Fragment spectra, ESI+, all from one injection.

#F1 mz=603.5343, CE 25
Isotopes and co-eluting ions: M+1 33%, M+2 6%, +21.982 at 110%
603.5336 (100, C39H71O4+ precursor), 95.0858 (24, C7H11+), 81.0703 (22, C6H9+), 109.1013 (13, C8H13+), 123.1168 (9, C9H15+), 85.1016 (8, C6H13+), 83.0859 (8, C6H11+), 97.1014 (8, C7H13+), 263.2365 (6, C18H31O+), 137.1323 (5, C10H17+), 267.2679 (4, C18H35O+), 93.0702 (4, C7H9+), 121.1012 (4, C9H13+), 111.1169 (4, C8H15+), 107.0856 (3, C8H11+), 135.1165 (3, C10H15+), 79.0547 (3, C6H7+), 133.1012 (3, C10H13+), 175.1481 (3, C13H19+), 161.1322 (2, C12H17+), 149.1320 (2, C11H17+), 147.1165 (2, C11H15+)
Result: Ion formula C39H71O4+; adduct and structure open. Class: Glycerolipids. (p = 0.99). RT 544 s.

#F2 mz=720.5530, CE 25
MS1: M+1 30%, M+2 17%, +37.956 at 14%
184.0728 (100, C5H15NO4P+), 720.5522 (5, C39H79NO8P+ precursor), 86.0967 (3), 124.9998 (2)
Result: Ion formula C39H79NO8P+; adduct and structure open. Class: Glycerophospholipids. (p = 1.00). RT 546 s.

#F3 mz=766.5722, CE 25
184.0728 (100, C5H15NO4P+), 625.5176 (73), 339.2882 (36), 95.0858 (6, C7H11+), 203.1789 (5, C15H23+), 86.0968 (5, C5H12N+), 766.5732 (4, C44H81NO7P+ precursor), 81.0704 (4, C6H9+), 265.2518 (4), 91.0546 (4), 121.1012 (4), 119.0855 (3), 93.0700 (3), 133.1007 (3), 109.1013 (3), 105.0698 (3), 135.1165 (3), 79.0545 (3), 97.1013 (2), 83.0859 (2), 330.2778 (2), 269.2257 (2)
Result: Ion formula C44H81NO7P+; adduct and structure open. Class: Glycerophospholipids. (p = 0.90). RT 548 s.

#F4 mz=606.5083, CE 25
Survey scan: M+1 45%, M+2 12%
337.2724 (100), 309.2413 (67), 571.4705 (39, C37H63O4+ (H2O + NH3 lost)), 81.0703 (13, C6H9+), 95.0858 (13, C7H11+), 311.2568 (9), 335.2571 (9), 109.1013 (8, C8H13+), 135.1168 (6, C10H15+), 589.4828 (6, C37H65O5+ (NH3 lost)), 121.1012 (6, C9H13+), 123.1165 (6, C9H15+), 217.1951 (6, C16H25+), 83.0859 (6, C6H11+), 133.1009 (5, C10H13+), 235.2044 (5), 147.1166 (5, C11H15+), 107.0855 (4, C8H11+), 161.1320 (4), 149.1315 (4), 137.1325 (4), 97.1013 (4)
Result: Level 3: DG 16:2_18:2 | C37H64O5 | [M+NH4]+. RT 549 s.

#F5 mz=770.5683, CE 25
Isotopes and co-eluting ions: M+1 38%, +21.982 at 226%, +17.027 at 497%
601.5175 (100, C39H69O4+), 184.0728 (38, C5H15NO4P+), 196.0727 (26, C6H15NO4P+), 575.5017 (23), 170.0572 (23, C4H13NO4P+), 98.0966 (14, C6H12N+), 95.0858 (10, C7H11+), 727.4658 (8), 81.0702 (8, C6H9+), 629.5178 (7, C40H69O5+), 109.1011 (5, C8H13+), 185.0765 (5), 186.0770 (4), 123.1166 (4), 83.0858 (4), 265.2519 (4), 121.1011 (4), 135.1165 (4), 164.0078 (4), 263.2363 (4), 627.5292 (3), 97.1014 (3)
Result: Lipid PE 38:3 (C43H80NO8P, [M+H]+); chains and positions are not fixed. (p = 0.93). RT 550 s.

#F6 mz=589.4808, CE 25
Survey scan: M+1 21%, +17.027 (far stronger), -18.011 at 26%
589.4811 (100, C37H65O5+ precursor), 571.4706 (23, C37H63O4+ (H2O lost)), 497.4337 (16), 95.0858 (9, C7H11+), 311.2572 (8, C19H35O3+), 81.0703 (8, C6H9+), 261.2207 (7, C18H29O+), 135.1166 (6, C10H15+), 109.1012 (6, C8H13+), 515.4454 (6, C34H59O3+ (C3H6O2 lost)), 121.1011 (5, C9H13+), 335.2563 (5), 123.1166 (5, C9H15+), 149.1322 (4, C11H17+), 83.0859 (4, C6H11+), 339.2889 (4, C21H39O3+), 137.1322 (3, C10H17+), 337.2733 (3, C21H37O3+), 491.4146 (3), 479.4242 (3, C34H55O+), 97.1013 (3, C7H13+), 163.1476 (3, C12H19+)
Result: Likely formula C37H64O5 ([M+H]+, ion C37H65O5+). Class: Glycerolipids. (p = 0.94). RT 550 s.

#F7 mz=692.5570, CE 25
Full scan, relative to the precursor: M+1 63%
184.0729 (100, C5H15NO4P+), 692.5576 (5, C38H79NO7P+ precursor), 86.0968 (3), 124.9996 (1)
Result: Lipid PC O-30:0 (C38H78NO7P, [M+H]+); chains and positions are not fixed. (p = 1.00). RT 551 s.

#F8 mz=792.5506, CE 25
184.0729 (100), 651.5330 (20, C41H72NaO4+), 365.3042 (5), 86.0968 (4, C5H12N+), 603.5342 (2), 124.9996 (2), 95.0858 (2), 81.0703 (2), 91.0543 (1), 93.0701 (1), 119.0854 (1), 121.1010 (1), 109.1015 (1)
Result: Ion formula C43H80NNaO8P+; adduct and structure open. Class: Glycerophospholipids. Another ion of the same compound would help confirm this. (p = 0.98). RT 551 s.

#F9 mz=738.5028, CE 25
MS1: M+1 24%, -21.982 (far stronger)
597.4842 (100, C37H66NaO4+), 164.0078 (96, C2H8NNaO4P+), 575.5020 (48), 738.5019 (47, C39H74NNaO8P+ precursor), 695.4606 (45, C37H69NaO8P+ (C2H5N lost)), 120.9660 (45), 184.0730 (10), 439.2226 (6, C21H37NaO6P+), 145.9975 (4), 615.4949 (4), 95.0858 (4), 81.0702 (3), 109.1010 (2), 415.2215 (2), 433.2296 (2), 85.1012 (2), 263.2360 (2), 239.2358 (2), 123.1165 (2), 83.0857 (1), 121.1011 (1), 205.0341 (1)
Result: Ion formula C39H74NNaO8P+; adduct and structure open. Class: Glycerophospholipids. (p = 0.95). RT 553 s.

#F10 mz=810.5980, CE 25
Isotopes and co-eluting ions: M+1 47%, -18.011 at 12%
184.0730 (100, C5H15NO4P+), 810.5999 (5, C46H85NO8P+ precursor), 86.0969 (4), 124.9997 (2), 185.0763 (1)
Result: Likely formula C46H84NO8P ([M+H]+, ion C46H85NO8P+). Class: Glycerophospholipids. (p = 0.92). RT 554 s.

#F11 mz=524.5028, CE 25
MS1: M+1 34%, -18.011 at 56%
250.2523 (100, C17H32N+), 268.2626 (15), 506.4931 (10, C33H64NO2+ (H2O lost)), 238.2523 (9, C16H32N+), 264.2680 (5, C18H34N+), 488.4809 (3), 184.0730 (2), 476.4812 (2), 256.2625 (2), 104.1070 (1), 95.0856 (1)
Result: Likely formula C33H65NO3 ([M+H]+, ion C33H66NO3+). Class: Sphingolipids. (p = 0.97). RT 555 s.

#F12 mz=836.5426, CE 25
184.0729 (100, C5H15NO4P+), 185.0762 (21), 651.5333 (13), 186.0772 (7), 86.0968 (5, C5H12N+), 124.9997 (2), 341.3057 (1)
Result: Likely formula C46H78NO10P ([M+H]+, ion C46H79NO10P+). Class: Glycerophospholipids. (p = 0.97). RT 556 s.

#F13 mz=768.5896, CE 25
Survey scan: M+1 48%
184.0728 (100, C5H15NO4P+), 768.5890 (5, C44H83NO7P+ precursor), 86.0968 (4), 627.5255 (3), 124.9997 (2)
Result: Lipid PC O-36:4 (C44H82NO7P, [M+H]+); chains and positions are not fixed. (p = 0.98). RT 557 s.

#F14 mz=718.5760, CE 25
184.0729 (100, C5H15NO4P+), 577.5086 (81, C36H67NO4+•), 576.5056 (10), 575.5018 (8, C37H67O4+), 718.5746 (5, C40H81NO7P+ precursor), 95.0858 (5, C7H11+), 81.0703 (4, C6H9+), 86.0969 (3), 109.1012 (3), 83.0859 (2), 123.1169 (2), 124.9997 (2), 96.0892 (2), 239.2369 (2), 240.2396 (2), 85.1016 (1), 110.1045 (1), 264.2403 (1), 263.2354 (1), 97.1012 (1), 82.0738 (1), 307.2810 (1)
Result: Likely formula C40H80NO7P ([M+H]+, ion C40H81NO7P+). Class: Glycerophospholipids. (p = 0.92). RT 557 s.

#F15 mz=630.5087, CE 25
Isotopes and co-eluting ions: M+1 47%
285.2416 (100, C17H33O3+), 385.2714 (15), 95.0858 (11, C7H11+), 81.0706 (7, C6H9+), 109.1015 (6, C8H13+), 119.0857 (6, C9H11+), 211.2062 (5, C14H27O+), 311.2365 (5, C22H31O+), 293.2258 (5, C22H29+), 133.1013 (5, C10H13+), 123.1169 (5, C9H15+), 85.1016 (5, C6H13+), 121.1011 (5, C9H13+), 93.0703 (4, C7H9+), 131.0854 (4, C10H11+), 91.0548 (4, C7H7+), 97.1016 (4, C7H13+), 161.1325 (4, C12H17+), 145.1011 (4, C11H13+), 595.4703 (4), 79.0546 (4, C6H7+), 301.2260 (4)
Result: DG 14:0_22:6, C39H64O5, [M+NH4]+ (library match). (diacylglycerol). RT 558 s.

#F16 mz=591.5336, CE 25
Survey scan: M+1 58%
591.5343 (100, C38H71O4+ precursor), 95.0857 (25, C7H11+), 355.2831 (24), 81.0703 (16, C6H9+), 109.1013 (16, C8H13+), 83.0859 (15, C6H11+), 97.1013 (12, C7H13+), 85.1015 (10, C6H13+), 123.1167 (9, C9H15+), 239.2363 (7, C16H31O+), 135.1165 (6, C10H15+), 279.2675 (6, C19H35O+), 121.1012 (5, C9H13+), 111.1169 (5, C8H15+), 137.1324 (4, C10H17+), 149.1324 (4, C11H17+), 265.2516 (3), 151.1474 (2, C11H19+), 93.0702 (2, C7H9+), 107.0856 (2, C8H11+), 165.1636 (2, C12H21+), 253.2518 (2)
Result: Likely formula C38H72O5 ([M+H-H2O]+, ion C38H71O4+). Class: Glycerolipids. (p = 0.90). RT 559 s.

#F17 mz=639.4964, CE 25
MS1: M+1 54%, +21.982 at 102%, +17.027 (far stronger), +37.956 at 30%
639.4962 (100, C41H67O5+ precursor), 311.2573 (59, C19H35O3+), 293.2254 (29), 269.2251 (13), 385.2728 (12, C25H37O3+), 95.0858 (12, C7H11+), 81.0703 (11, C6H9+), 121.1011 (11, C9H13+), 227.1787 (10), 135.1166 (8, C10H15+), 213.1632 (8, C16H21+), 109.1013 (8, C8H13+), 215.1789 (7, C16H23+), 175.1477 (6, C13H19+), 201.1631 (6), 283.2411 (6), 83.0859 (6, C6H11+), 93.0700 (6, C7H9+), 185.1320 (6, C14H17+), 131.0853 (6, C10H11+), 107.0856 (6, C8H11+), 149.1321 (6, C11H17+)
Result: Likely formula C41H66O5 ([M+H]+, ion C41H67O5+). Class: Glycerolipids. (p = 0.98). RT 560 s.

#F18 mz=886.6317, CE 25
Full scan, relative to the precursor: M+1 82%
184.0728 (100, C5H15NO4P+), 886.6303 (5, C52H89NO8P+ precursor), 86.0968 (5, C5H12N+), 613.5182 (2), 124.9997 (2), 327.2882 (1)
Result: [M+H]+ of PC 44:8, C52H88NO8P (rule-based lipid annotation). RT 560 s.

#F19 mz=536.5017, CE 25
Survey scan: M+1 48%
264.2678 (100), 252.2678 (25), 282.2783 (13), 518.4924 (12, C34H64NO2+ (H2O lost)), 506.4923 (7, C33H64NO2+ (CH2O lost)), 536.5021 (6, C34H66NO3+ precursor), 272.2582 (3), 299.0608 (3), 121.1012 (2), 81.0704 (1), 95.0857 (1), 135.1167 (1), 247.2409 (1), 211.2058 (1)
Result: [M+H]+ of Cer 18:1;O2/16:1, C34H65NO3 (rule-based lipid annotation). Double-bond positions are not determined. RT 561 s.

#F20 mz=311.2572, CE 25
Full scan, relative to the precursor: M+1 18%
311.2592 (100, C19H35O3+ precursor), 83.0859 (15, C6H11+), 81.0703 (13, C6H9+), 95.0858 (13, C7H11+), 121.1012 (13, C9H13+), 97.1014 (12, C7H13+), 135.1166 (12, C10H15+), 109.1013 (6, C8H13+), 123.1167 (6, C9H15+), 149.1324 (5, C11H17+), 107.0856 (5, C8H11+), 93.0701 (5, C7H9+), 237.2206 (5), 111.1169 (4, C8H15+), 219.2101 (4, C16H27+ (C3H8O3 lost)), 137.1321 (4, C10H17+), 293.2261 (3), 97.0650 (3, C6H9O+), 111.0806 (3, C7H11O+), 163.1476 (2, C12H19+), 79.0548 (2, C6H7+), 125.0960 (2, C8H13O+)
Result: Ion formula C19H35O3+; adduct and structure open. Class: Glycerolipids. May be an in-source fragment. (p = 1.00). RT 561 s.

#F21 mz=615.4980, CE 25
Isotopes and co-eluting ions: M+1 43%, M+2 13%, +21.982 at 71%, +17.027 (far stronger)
615.4974 (100, C39H67O5+ precursor), 337.2729 (16, C21H37O3+), 597.4869 (15, C39H65O4+ (H2O lost)), 261.2207 (14, C18H29O+), 335.2573 (12, C21H35O3+), 95.0858 (10, C7H11+), 81.0703 (8, C6H9+), 523.4500 (7, C36H59O2+ (C3H8O3 lost)), 109.1013 (7, C8H13+), 339.2888 (6, C21H39O3+), 135.1166 (6, C10H15+), 259.2051 (5, C18H27O+), 121.1011 (5, C9H13+), 149.1323 (5, C11H17+), 147.1166 (5, C11H15+), 123.1168 (5, C9H15+), 161.1322 (4, C12H17+), 541.4617 (4, C36H61O3+ (C3H6O2 lost)), 133.1009 (4, C10H13+), 107.0856 (4, C8H11+), 163.1479 (4, C12H19+), 93.0702 (3, C7H9+)
Result: Ion formula probably C39H67O5+. RT 562 s.

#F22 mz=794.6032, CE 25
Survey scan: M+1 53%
184.0730 (100, C5H15NO4P+), 794.6027 (4, C46H85NO7P+ precursor), 86.0968 (4, C5H12N+), 124.9998 (2)
Result: Likely formula C46H84NO7P ([M+H]+, ion C46H85NO7P+). Class: Glycerophospholipids. (p = 0.96). RT 564 s.

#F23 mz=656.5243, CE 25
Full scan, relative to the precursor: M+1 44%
311.2579 (100, C19H35O3+), 385.2720 (16), 81.0703 (12, C6H9+), 95.0858 (8, C7H11+), 293.2252 (8), 121.1011 (8, C9H13+), 135.1168 (8, C10H15+), 83.0859 (6, C6H11+), 93.0705 (5, C7H9+), 91.0546 (5, C7H7+), 107.0857 (5, C8H11+), 621.4908 (5, C41H65O4+ (H2O + NH3 lost)), 119.0859 (4, C9H11+), 109.1013 (4, C8H13+), 131.0854 (4, C10H11+), 149.1318 (4, C11H17+), 133.1008 (4), 97.1014 (4), 227.1794 (4), 237.2206 (4), 145.1004 (3), 147.1161 (3)
Result: diacylglycerol; DG 16:1_22:6; C41H66O5; [M+NH4]+. Double-bond positions are not determined. RT 564 s.

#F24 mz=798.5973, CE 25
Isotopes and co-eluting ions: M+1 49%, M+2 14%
184.0730 (100, C5H15NO4P+), 798.6004 (5, C45H85NO8P+ precursor), 86.0968 (4, C5H12N+), 185.0764 (4), 186.0772 (2), 124.9997 (2)
Result: Ion formula C45H85NO8P+; adduct and structure open. Class: Glycerophospholipids. (p = 1.00). RT 564 s.

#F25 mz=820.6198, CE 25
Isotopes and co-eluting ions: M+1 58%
184.0730 (100, C5H15NO4P+), 820.6187 (4, C48H87NO7P+ precursor), 86.0968 (4, C5H12N+), 124.9997 (2)
Result: Likely formula C48H86NO7P ([M+H]+, ion C48H87NO7P+). Class: Glycerophospholipids. (p = 0.91). RT 564 s.

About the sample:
Instrument: Thermo Q Exactive Plus Orbitrap
Study design: Hepatic lipidomics in mice tests how overexpressed LBP (LBP knock-in) changes liver lipid composition on normal or 16-week high-fat diet. A second set compares wild-type mice after 24 h fasting with and without 3 h N-acetylcysteine treatment.
Run details: run type: pooled QC; method: positive mode, reversed phase C18; chromatography: Reversed phase; ACQUITY UPLC CSH C18 (100 x 2.1mm,1.7um); material: Liver
Dataset: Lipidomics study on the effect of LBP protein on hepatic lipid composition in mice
